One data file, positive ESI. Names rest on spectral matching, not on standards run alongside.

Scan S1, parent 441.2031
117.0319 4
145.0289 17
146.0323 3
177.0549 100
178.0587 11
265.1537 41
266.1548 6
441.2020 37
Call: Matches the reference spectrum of Diferuloyl putrescine. Formula C24H28N2O6, ion [M+H]+, structure COc1cc(C=CC(=O)NCCCCNC(=O)C=Cc2ccc(O)c(OC)c2)ccc1O. Belongs to Phenols. Retention 208 s.
Fragment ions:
441.2020 C24H29N2O6+ (precursor)
265.1537 C14H21N2O3+
177.0549 C10H9O3+ feruloyl acylium
145.0289 C9H5O2+

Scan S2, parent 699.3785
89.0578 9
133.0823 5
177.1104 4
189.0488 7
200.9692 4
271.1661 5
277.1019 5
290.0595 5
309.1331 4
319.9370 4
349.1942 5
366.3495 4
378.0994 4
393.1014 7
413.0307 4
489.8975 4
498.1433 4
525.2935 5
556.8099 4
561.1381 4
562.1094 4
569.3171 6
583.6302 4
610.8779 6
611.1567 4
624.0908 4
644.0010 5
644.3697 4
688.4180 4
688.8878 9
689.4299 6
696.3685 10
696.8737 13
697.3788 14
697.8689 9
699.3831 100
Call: Not annotated. Retention 199 s.

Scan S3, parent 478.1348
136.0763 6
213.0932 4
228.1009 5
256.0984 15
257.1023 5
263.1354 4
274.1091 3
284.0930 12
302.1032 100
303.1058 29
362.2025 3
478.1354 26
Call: The ion is C22H24NO11+. Retention 175 s.
Fragment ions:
478.1354 C22H24NO11+ (precursor)
302.1032 C16H16NO5+
284.0930 C16H14NO4+
256.0984 C15H14NO3+
228.1009 C14H14NO2+
136.0763 C8H10NO+

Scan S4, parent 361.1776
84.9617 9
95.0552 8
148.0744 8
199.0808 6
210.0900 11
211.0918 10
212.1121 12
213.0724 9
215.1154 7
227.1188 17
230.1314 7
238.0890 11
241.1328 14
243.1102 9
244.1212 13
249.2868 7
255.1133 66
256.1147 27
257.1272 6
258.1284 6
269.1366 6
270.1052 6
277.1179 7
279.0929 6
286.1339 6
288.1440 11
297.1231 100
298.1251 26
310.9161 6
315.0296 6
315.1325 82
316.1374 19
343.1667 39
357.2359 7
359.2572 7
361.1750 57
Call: Likely formula C19H24N2O5 ([M+H]+, ion C19H25N2O5+). Retention 226 s.
Fragment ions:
361.1750 C19H25N2O5+ (precursor)
343.1667 C19H23N2O4+ (H2O lost)
315.1325 C17H19N2O4+ (C2H6O lost)
297.1231 C17H17N2O3+ (C2H8O2 lost)
277.1179 C14H17N2O4+ (C5H8O lost)
269.1366 C14H21O5+ (C5H4N2 lost)
257.1272 C15H17N2O2+
255.1133 C15H15N2O2+
241.1328 C15H17N2O+
227.1188 C14H15N2O+
210.0900 C14H12NO+

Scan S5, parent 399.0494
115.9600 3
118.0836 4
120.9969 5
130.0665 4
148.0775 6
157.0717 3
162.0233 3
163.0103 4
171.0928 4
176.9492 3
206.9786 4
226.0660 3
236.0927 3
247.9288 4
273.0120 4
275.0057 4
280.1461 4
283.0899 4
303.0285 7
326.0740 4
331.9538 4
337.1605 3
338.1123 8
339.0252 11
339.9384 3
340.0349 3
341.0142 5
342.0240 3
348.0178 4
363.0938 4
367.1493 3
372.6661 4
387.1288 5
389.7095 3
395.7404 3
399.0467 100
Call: No confident match or formula. Retention 168 s.

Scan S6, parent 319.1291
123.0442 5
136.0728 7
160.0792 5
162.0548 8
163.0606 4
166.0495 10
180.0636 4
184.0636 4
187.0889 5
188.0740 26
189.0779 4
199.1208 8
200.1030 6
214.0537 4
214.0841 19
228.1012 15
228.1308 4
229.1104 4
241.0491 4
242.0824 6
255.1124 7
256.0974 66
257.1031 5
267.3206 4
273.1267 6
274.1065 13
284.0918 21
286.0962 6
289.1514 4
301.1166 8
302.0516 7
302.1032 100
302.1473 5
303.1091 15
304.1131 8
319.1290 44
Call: The ion is C16H19N2O5+. Retention 197 s.
Fragment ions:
319.1290 C16H19N2O5+ (precursor)
302.1032 C16H16NO5+ (NH3 lost)
301.1166 C16H17N2O4+ (H2O lost)
284.0918 C16H14NO4+ (H2O + NH3 lost)
274.1065 C15H16NO4+ (CH3NO lost)
256.0974 C15H14NO3+ (CH5NO2 lost)
255.1124 C15H15N2O2+ (CH2O2 + H2O lost)
242.0824 C14H12NO3+ (C2H7NO2 lost)
228.1012 C14H14NO2+ (C2H5NO3 lost)
166.0495 C8H8NO3+
163.0606 C6H11O5+
162.0548 C9H8NO2+
123.0442 C7H7O2+

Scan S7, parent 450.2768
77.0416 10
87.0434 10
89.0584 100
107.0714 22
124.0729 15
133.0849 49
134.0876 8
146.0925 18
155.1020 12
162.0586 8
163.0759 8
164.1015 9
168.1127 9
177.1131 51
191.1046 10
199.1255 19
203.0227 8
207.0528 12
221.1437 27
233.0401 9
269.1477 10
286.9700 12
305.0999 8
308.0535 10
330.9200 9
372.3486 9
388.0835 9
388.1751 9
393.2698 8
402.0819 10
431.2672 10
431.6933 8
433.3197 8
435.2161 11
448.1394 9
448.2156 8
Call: No confident match or formula. Retention 195 s.

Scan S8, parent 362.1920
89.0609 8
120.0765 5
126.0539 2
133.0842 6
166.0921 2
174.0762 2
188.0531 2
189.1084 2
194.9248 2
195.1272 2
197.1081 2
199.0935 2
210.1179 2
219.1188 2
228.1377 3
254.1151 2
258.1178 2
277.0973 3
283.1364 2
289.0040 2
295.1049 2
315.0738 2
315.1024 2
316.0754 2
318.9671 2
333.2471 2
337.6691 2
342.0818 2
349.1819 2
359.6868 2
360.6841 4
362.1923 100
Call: Unknown. Retention 177 s.

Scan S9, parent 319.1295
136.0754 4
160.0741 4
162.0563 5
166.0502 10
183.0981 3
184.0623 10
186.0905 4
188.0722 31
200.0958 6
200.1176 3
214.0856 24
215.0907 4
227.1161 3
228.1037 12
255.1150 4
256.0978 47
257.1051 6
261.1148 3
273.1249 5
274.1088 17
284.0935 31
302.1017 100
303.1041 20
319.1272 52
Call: The ion is C16H19N2O5+. Retention 191 s.
Fragment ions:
319.1272 C16H19N2O5+ (precursor)
302.1017 C16H16NO5+ (NH3 lost)
284.0935 C16H14NO4+ (H2O + NH3 lost)
274.1088 C15H16NO4+ (CH3NO lost)
273.1249 C15H17N2O3+ (CH2O2 lost)
256.0978 C15H14NO3+ (CH5NO2 lost)
228.1037 C14H14NO2+ (C2H5NO3 lost)
214.0856 C13H12NO2+
188.0722 C11H10NO2+
186.0905 C12H12NO+
166.0502 C8H8NO3+
162.0563 C9H8NO2+

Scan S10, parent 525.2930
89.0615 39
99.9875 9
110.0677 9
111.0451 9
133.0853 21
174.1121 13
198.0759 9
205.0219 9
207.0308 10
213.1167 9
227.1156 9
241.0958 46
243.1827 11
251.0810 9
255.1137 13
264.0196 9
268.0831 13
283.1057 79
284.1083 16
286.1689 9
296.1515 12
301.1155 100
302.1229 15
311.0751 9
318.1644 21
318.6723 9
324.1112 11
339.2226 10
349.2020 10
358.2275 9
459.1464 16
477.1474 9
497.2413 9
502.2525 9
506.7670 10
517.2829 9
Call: No annotation. Retention 198 s.

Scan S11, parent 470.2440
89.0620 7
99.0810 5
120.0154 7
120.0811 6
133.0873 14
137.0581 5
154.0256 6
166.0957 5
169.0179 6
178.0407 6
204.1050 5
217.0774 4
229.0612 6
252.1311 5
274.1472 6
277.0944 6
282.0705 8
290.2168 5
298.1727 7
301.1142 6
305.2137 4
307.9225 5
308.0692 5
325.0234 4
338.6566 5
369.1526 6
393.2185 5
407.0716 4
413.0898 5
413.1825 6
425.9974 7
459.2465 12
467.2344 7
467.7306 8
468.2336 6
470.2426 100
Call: No annotation. Retention 191 s.

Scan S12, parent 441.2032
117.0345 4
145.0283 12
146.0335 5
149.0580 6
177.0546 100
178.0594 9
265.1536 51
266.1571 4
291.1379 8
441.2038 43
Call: Formula C24H28N2O6, ion [M+H]+. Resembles Diferuloyl putrescine (COc1cc(C=CC(=O)NCCCCNC(=O)C=Cc2ccc(O)c(OC)c2)ccc1O) but not peak for peak; possibly an isomer. Belongs to Benzenoids > Phenols. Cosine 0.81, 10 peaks. Retention 210 s.
Fragment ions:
441.2038 C24H29N2O6+ (precursor)
291.1379 C20H19O2+
265.1536 C14H21N2O3+
177.0546 C10H9O3+
145.0283 C9H5O2+
117.0345 C8H5O+

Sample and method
Organism: Homo sapiens
Mass spectrometer: impact
Preparation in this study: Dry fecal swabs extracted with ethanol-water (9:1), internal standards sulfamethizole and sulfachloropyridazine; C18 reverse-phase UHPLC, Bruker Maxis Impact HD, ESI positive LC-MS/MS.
This injection: extract: ethanol-water (9:1); time: day 12; method: C18 reverse phase, ESI positive, Maxis Impact HD; material: feces; clinical group: healthy
Title: Malawi Legume Study
MassIVE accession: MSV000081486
